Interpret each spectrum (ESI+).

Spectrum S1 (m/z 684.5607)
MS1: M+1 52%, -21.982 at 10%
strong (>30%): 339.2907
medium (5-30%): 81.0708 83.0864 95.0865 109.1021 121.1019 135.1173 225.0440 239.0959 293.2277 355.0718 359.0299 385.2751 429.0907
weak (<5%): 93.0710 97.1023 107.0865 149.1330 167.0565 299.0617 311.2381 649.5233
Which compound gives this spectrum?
Level 3: DG 18:1_22:6 | C43H70O5 | [M+NH4]+. Double-bond positions are not determined. Retention 10.9 min. Energy setting: 25.
Fragment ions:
- 81.0708: C6H9+
- 83.0864: C6H11+
- 93.0710: C7H9+
- 95.0865: C7H11+
- 97.1023: C7H13+
- 107.0865: C8H11+
- 109.1021: C8H13+
- 121.1019: C9H13+
- 135.1173: C10H15+
- 293.2277: C22H29+
- 649.5233: C43H69O4+ loss of H2O + NH3

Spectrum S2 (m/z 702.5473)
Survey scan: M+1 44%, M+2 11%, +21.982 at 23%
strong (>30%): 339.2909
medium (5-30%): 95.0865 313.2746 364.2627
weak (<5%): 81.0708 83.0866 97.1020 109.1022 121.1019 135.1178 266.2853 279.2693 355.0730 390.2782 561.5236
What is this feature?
Ion C39H77NO7P+, likely [M+H]+ of C39H76NO7P; structure open. Class: Glycerophospholipids. (p = 0.96). Retention 11.1 min. Energy setting: 25.
Fragment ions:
- 81.0708: C6H9+
- 83.0866: C6H11+
- 95.0865: C7H11+
- 121.1019: C9H13+
- 135.1178: C10H15+
- 266.2853: C18H36N+
- 339.2909: C21H39O3+
- 364.2627: C18H39NO4P+

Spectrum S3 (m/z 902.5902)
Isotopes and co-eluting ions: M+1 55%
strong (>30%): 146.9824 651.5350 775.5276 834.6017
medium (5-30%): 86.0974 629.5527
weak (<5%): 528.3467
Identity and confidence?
Ion formula C49H86NNaO10P+; adduct and structure open. Another ion of the same compound would help confirm this. (p = 0.95). Retention 10.7 min. Energy setting: 25.
Fragment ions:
- 86.0974: C5H12N+
- 146.9824: C2H5NaO4P+
- 629.5527: C39H74NaO4+

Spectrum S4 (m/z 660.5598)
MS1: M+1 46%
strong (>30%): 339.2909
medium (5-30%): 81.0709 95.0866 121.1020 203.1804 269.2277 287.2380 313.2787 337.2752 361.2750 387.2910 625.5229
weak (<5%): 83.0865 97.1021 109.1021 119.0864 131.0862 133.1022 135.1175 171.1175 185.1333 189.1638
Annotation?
diacylglycerol; DG 18:1_20:4; C41H70O5; [M+NH4]+. Double-bond positions are not determined. Retention 11.3 min. Energy setting: 25.
Fragment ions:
- 81.0709: C6H9+
- 83.0865: C6H11+
- 95.0866: C7H11+
- 109.1021: C8H13+
- 119.0864: C9H11+
- 121.1020: C9H13+
- 133.1022: C10H13+
- 135.1175: C10H15+
- 203.1804: C15H23+
- 269.2277: C20H29+
- 337.2752: C21H37O3+
- 339.2909: C21H39O3+
- 387.2910: C25H39O3+
- 625.5229: C41H69O4+ loss of H2O + NH3

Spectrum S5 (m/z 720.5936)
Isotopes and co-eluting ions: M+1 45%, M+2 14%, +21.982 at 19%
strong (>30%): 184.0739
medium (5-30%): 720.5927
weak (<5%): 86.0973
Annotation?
Ion formula C40H83NO7P+; adduct and structure open. (p = 1.00). Retention 10.8 min. Energy setting: 25.
Fragment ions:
- 184.0739: C5H15NO4P+
- 720.5927: C40H83NO7P+ (precursor)

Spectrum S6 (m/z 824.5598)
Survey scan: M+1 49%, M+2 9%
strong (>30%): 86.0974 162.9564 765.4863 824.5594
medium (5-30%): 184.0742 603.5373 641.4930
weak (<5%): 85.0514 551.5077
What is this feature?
[M+K]+ of PC 36:2, C44H84NO8P. Another ion of the same compound would help confirm this. (p = 0.90). Retention 10.5 min. Energy setting: 25.
Fragment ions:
- 86.0974: C5H12N+
- 162.9564: C2H5KO4P+
- 603.5373: C39H71O4+
- 641.4930: C37H70O6P+ loss of C7H14KNO2
- 765.4863: C41H75KO8P+ loss of C3H9N
- 824.5594: C44H84KNO8P+ (precursor)

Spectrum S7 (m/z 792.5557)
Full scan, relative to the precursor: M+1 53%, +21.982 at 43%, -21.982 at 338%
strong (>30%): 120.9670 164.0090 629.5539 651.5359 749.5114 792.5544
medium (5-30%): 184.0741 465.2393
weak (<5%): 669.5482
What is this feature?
Ion formula C43H80NNaO8P+; adduct and structure open. (p = 0.96). Retention 11.0 min. Energy setting: 25.
Fragment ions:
- 164.0090: C2H8NNaO4P+
- 651.5359: C41H72NaO4+ loss of C2H8NO4P
- 792.5544: C43H80NNaO8P+ (precursor)

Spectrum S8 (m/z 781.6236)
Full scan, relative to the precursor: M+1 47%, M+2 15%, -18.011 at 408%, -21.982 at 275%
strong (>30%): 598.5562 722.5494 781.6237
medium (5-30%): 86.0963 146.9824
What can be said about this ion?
Ion C43H87N2NaO6P+, likely [M+Na]+ of C43H87N2O6P; structure open. Class: Sphingolipids. (p = 0.97). Retention 11.3 min. Energy setting: 25.
Fragment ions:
- 86.0963: C5H12N+
- 146.9824: C2H5NaO4P+
- 598.5562: C38H73NNaO2+ loss of C5H14NO4P
- 722.5494: C40H78NNaO6P+ loss of C3H9N
- 781.6237: C43H87N2NaO6P+ (precursor)

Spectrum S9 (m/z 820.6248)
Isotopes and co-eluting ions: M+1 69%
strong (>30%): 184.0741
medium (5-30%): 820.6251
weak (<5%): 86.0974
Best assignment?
Ion C48H87NO7P+, likely [M+H]+ of C48H86NO7P; structure open. Class: Glycerophospholipids. (p = 0.91). Retention 10.6 min. Energy setting: 25.
Fragment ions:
- 86.0974: C5H12N+
- 184.0741: C5H15NO4P+
- 820.6251: C48H87NO7P+ (precursor)

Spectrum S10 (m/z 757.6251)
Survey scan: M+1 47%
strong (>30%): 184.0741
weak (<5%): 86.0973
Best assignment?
[M+H]+ of SM 38:2;O2, C43H85N2O6P. (p = 0.96). Retention 10.3 min. Energy setting: 25.
Fragment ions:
- 86.0973: C5H12N+
- 184.0741: C5H15NO4P+

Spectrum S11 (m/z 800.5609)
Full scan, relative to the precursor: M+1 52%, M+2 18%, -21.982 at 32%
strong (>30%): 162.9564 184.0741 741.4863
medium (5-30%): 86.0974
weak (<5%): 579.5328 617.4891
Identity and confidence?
Ion formula C45H80NNaO7P+; adduct and structure open. Another ion of the same compound would help confirm this. (p = 0.90). Retention 11.3 min. Energy setting: 25.
Fragment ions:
- 86.0974: C5H12N+
- 741.4863: C42H71NaO7P+ loss of C3H9N

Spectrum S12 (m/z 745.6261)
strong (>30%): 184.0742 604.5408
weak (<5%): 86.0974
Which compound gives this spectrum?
Ion C42H86N2O6P+, likely [M+H]+ of C42H85N2O6P; structure open. (p = 0.98). Retention 10.7 min. Energy setting: 25.
Fragment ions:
- 86.0974: C5H12N+
- 184.0742: C5H15NO4P+

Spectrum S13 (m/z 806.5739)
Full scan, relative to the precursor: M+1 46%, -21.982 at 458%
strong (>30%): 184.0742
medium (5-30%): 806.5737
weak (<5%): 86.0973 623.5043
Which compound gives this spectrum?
Ion C46H81NO8P+, likely [M+H]+ of C46H80NO8P; structure open. (p = 0.93). Retention 11.3 min. Energy setting: 25.
Fragment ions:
- 86.0973: C5H12N+
- 184.0742: C5H15NO4P+
- 806.5737: C46H81NO8P+ (precursor)

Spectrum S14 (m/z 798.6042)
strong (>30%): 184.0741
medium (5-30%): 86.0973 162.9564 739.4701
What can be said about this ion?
Ion C45H85NO8P+, likely [M+H]+ of C45H84NO8P; structure open. (p = 1.00). Retention 10.1 min. Energy setting: 25.
Fragment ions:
- 86.0973: C5H12N+
- 184.0741: C5H15NO4P+

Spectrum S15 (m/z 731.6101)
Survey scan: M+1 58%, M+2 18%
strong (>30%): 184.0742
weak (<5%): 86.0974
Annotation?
Ion formula C41H84N2O6P+; adduct and structure open. Class: Sphingolipids. (p = 1.00). Retention 10.2 min. Energy setting: 25.
Fragment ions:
- 86.0974: C5H12N+
- 184.0742: C5H15NO4P+

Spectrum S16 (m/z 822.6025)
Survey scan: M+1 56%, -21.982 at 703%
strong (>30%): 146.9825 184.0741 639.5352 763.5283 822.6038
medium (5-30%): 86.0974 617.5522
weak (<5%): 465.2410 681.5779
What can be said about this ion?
Ion formula probably C45H86NNaO8P+. Retention 11.0 min. Energy setting: 25.
Fragment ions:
- 86.0974: C5H12N+
- 146.9825: C2H5NaO4P+
- 617.5522: C38H74NaO4+
- 763.5283: C42H77NaO8P+ loss of C3H9N
- 822.6038: C45H86NNaO8P+ (precursor)

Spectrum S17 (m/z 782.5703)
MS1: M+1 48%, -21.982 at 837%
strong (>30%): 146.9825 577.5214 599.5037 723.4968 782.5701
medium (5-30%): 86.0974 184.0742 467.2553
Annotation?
Ion formula C42H82NNaO8P+; adduct and structure open. (p = 0.97). Retention 10.1 min. Energy setting: 25.
Fragment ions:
- 86.0974: C5H12N+
- 146.9825: C2H5NaO4P+
- 467.2553: C23H41NaO6P+
- 599.5037: C37H68NaO4+ loss of C5H14NO4P
- 723.4968: C39H73NaO8P+ loss of C3H9N
- 782.5701: C42H82NNaO8P+ (precursor)

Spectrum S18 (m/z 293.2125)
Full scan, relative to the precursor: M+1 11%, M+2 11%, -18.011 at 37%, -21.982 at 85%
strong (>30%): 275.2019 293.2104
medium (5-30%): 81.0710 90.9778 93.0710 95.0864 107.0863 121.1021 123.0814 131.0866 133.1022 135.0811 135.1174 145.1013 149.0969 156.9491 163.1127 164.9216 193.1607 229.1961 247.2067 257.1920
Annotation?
Not annotated. Retention 11.1 min. Energy setting: 25.

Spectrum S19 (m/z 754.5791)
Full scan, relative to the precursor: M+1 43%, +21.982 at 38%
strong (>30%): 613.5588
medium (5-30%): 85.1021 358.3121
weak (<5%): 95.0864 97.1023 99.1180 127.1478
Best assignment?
Ion formula C43H81NO7P+; adduct and structure open. Class: Glycerophospholipids. (p = 0.99). Retention 11.0 min. Energy setting: 25.
Fragment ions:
- 85.1021: C6H13+
- 95.0864: C7H11+
- 99.1180: C7H15+
- 358.3121: C24H40NO+
- 613.5588: C41H73O3+ loss of C2H8NO4P

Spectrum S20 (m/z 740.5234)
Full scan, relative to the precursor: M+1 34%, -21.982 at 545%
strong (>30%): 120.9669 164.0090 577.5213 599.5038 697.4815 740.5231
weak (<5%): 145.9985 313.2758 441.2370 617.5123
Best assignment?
[M+Na]+ of PE 34:1, C39H76NO8P. Another ion of the same compound would help confirm this. (p = 0.91). Retention 10.5 min. Energy setting: 25.
Fragment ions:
- 164.0090: C2H8NNaO4P+
- 577.5213: C35H70NaO4+ loss of C4H6NO4P
- 599.5038: C37H68NaO4+ loss of C2H8NO4P
- 697.4815: C37H71NaO8P+ loss of C2H5N
- 740.5231: C39H76NNaO8P+ (precursor)

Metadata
Sample origin: Mus musculus
MS platform: Thermo Q Exactive Plus Orbitrap
Study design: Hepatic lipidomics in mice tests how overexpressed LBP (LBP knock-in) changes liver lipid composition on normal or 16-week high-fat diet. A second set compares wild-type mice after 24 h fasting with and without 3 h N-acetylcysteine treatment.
Method: positive mode, reversed phase C18
Time: 16 weeks
Material: liver
Treatment: high-fat diet
Genotype: wild type
Data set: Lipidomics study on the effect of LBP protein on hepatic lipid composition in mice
